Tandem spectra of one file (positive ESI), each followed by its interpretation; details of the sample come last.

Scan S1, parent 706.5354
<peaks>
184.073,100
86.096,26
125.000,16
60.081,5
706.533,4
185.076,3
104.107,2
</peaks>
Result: PC 30:0, C38H76NO8P, [M+H]+; phosphatidylcholine by its class-specific fragments. Eluted at 4.4 min.
Fragment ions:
60.081: C3H10N+
86.096: C5H12N+
125.000: C2H6O4P+
184.073: C5H15NO4P+
706.533: C38H77NO8P+ precursor

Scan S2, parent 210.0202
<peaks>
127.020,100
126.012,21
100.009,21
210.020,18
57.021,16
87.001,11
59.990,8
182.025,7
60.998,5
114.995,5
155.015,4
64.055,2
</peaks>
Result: No confident match or formula. Eluted at 4.2 min.

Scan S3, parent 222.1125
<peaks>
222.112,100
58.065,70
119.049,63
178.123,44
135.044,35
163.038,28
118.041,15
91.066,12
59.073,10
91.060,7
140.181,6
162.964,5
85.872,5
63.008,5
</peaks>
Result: Composition C12H16NO3+; not identified further. Eluted at 4.2 min.
Fragment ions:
58.065: C3H8N+
63.008: CH3O3+
118.041: C8H6O+•
119.049: C8H7O+
135.044: C8H7O2+ loss of C4H9NO
163.038: C9H7O3+ loss of C3H9N
178.123: C11H16NO+ loss of CO2
222.112: C12H16NO3+ precursor

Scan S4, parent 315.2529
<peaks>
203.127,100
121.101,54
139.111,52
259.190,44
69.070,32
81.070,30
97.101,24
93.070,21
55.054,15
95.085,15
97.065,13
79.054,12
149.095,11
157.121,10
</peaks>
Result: C18H34O4, seen as [M+H]+. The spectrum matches Dibutyl sebacate, CCCCOC(=O)CCCCCCCCC(=O)OCCCC (MSI level 2). Eluted at 4.3 min.
Fragment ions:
55.054: C4H7+
69.070: C5H9+
79.054: C6H7+
81.070: C6H9+
93.070: C7H9+
95.085: C7H11+
97.065: C6H9O+
97.101: C7H13+
121.101: C9H13+
139.111: C9H15O+
149.095: C10H13O+
157.121: C9H17O2+
203.127: C10H19O4+
259.190: C14H27O4+ loss of C4H8

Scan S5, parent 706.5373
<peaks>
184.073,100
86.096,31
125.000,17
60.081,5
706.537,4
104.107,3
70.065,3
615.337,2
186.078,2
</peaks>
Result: Fragments are those of a phosphatidylcholine. Mass fits PC 30:0, C38H76NO8P, as [M+H]+. Eluted at 4.3 min.
Fragment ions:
60.081: C3H10N+
86.096: C5H12N+
125.000: C2H6O4P+
184.073: C5H15NO4P+
706.537: C38H77NO8P+ precursor

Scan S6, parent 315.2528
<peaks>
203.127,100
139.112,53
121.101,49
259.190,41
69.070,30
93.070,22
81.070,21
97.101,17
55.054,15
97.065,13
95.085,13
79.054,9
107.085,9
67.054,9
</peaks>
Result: [M+H]+, C18H34O4, CCCCOC(=O)CCCCCCCCC(=O)OCCCC, Dibutyl sebacate [level 2]. Belongs to Fatty Acyls. Eluted at 4.2 min.
Fragment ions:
55.054: C4H7+
67.054: C5H7+
69.070: C5H9+
79.054: C6H7+
81.070: C6H9+
93.070: C7H9+
95.085: C7H11+
97.065: C6H9O+
97.101: C7H13+
107.085: C8H11+
121.101: C9H13+
139.112: C9H15O+
203.127: C10H19O4+
259.190: C14H27O4+ loss of C4H8

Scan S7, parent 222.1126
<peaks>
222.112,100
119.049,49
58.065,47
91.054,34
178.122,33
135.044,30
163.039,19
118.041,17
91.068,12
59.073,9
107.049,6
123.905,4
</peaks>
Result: Composition C12H16NO3+; not identified further. Eluted at 4.3 min.
Fragment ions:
58.065: C3H8N+
91.054: C7H7+
107.049: C7H7O+
118.041: C8H6O+•
119.049: C8H7O+
135.044: C8H7O2+ loss of C4H9NO
163.039: C9H7O3+ loss of C3H9N
178.122: C11H16NO+ loss of CO2
222.112: C12H16NO3+ precursor

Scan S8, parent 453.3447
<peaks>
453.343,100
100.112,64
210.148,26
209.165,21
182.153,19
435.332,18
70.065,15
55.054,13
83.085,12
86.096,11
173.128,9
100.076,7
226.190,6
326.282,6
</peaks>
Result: Composition C24H45N4O4+; not identified further. Class: Lactams. Eluted at 4.3 min.
Fragment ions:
55.054: C4H7+
70.065: C4H8N+
83.085: C6H11+
86.096: C5H12N+
100.076: C5H10NO+
100.112: C6H14N+
173.128: C8H17N2O2+
182.153: C11H20NO+
209.165: C12H21N2O+
210.148: C12H20NO2+
226.190: C12H24N3O+
326.282: C23H36N+
435.332: C24H43N4O3+ loss of H2O
453.343: C24H45N4O4+ precursor

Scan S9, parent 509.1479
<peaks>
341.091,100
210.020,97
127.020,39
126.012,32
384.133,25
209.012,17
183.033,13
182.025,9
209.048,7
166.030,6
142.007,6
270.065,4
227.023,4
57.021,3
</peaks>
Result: No annotation. Eluted at 4.3 min.

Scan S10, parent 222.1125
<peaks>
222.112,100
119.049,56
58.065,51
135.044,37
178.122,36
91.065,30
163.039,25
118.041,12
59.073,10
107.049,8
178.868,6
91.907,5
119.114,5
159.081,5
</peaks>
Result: Composition C12H16NO3+; not identified further. Eluted at 4.3 min.
Fragment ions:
58.065: C3H8N+
107.049: C7H7O+
118.041: C8H6O+•
119.049: C8H7O+
135.044: C8H7O2+ loss of C4H9NO
159.081: C11H11O+ loss of CH5NO2
163.039: C9H7O3+ loss of C3H9N
178.122: C11H16NO+ loss of CO2
222.112: C12H16NO3+ precursor

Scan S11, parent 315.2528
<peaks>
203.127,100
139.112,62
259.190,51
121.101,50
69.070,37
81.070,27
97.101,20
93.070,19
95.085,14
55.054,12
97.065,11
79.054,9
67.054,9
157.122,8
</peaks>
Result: [M+H]+, C18H34O4, CCCCOC(=O)CCCCCCCCC(=O)OCCCC, Dibutyl sebacate [level 2]. Class: Fatty Acyls. Eluted at 4.3 min.
Fragment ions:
55.054: C4H7+
67.054: C5H7+
69.070: C5H9+
79.054: C6H7+
81.070: C6H9+
93.070: C7H9+
95.085: C7H11+
97.065: C6H9O+
97.101: C7H13+
121.101: C9H13+
139.112: C9H15O+
157.122: C9H17O2+
203.127: C10H19O4+
259.190: C14H27O4+ loss of C4H8

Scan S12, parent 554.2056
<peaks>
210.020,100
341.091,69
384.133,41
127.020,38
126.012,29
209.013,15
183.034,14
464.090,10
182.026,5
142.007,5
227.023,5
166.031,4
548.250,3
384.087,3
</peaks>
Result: No annotation. Eluted at 4.3 min.

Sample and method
Organism or sample type: Homo sapiens
Instrument: Q Exactive
Treatment: before Trikafta
Clinical group: cystic fibrosis
Study: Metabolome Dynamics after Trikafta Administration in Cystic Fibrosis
